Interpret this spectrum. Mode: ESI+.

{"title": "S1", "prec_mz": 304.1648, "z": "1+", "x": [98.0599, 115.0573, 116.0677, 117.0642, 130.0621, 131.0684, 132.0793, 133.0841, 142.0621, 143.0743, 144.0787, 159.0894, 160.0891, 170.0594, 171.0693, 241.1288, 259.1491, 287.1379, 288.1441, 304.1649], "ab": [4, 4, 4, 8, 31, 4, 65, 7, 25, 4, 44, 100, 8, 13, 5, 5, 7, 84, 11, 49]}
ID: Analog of Trp-gly (NC(Cc1c[nH]c2ccccc12)C(=O)NCC(=O)O); mass difference +42.0470, +C3H6. Likely C16H21N3O3, observed as [M+H]+. The formula is firmer than the structure. It comes off at 13.0 min.
Peak formulas, by exact mass: m/z 130.0621 C4H8N3O2+ | m/z 132.0793 C9H10N+ | m/z 142.0621 C5H8N3O2+ | m/z 170.0594 C11H8NO+ | m/z 287.1379 C16H19N2O3+ (loss of NH3) | m/z 304.1649 C16H22N3O3+ (precursor)

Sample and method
Listed for the study as a whole: Eurotium cristatum, Cladosporium tenuissimum, Penicillium sp., Penicillium oxalicum
Treatment: EGCG bioconversion by fungus
Medium: potato dextrose agar
Data set: 15 fungal isolates bioconversion EGCG
Keywords: flavan-3-ol B-ring fission analogues, Fuzhuan brick tea, dark teas, solid-state fermentation system, fungi, inclusion complexation
Repository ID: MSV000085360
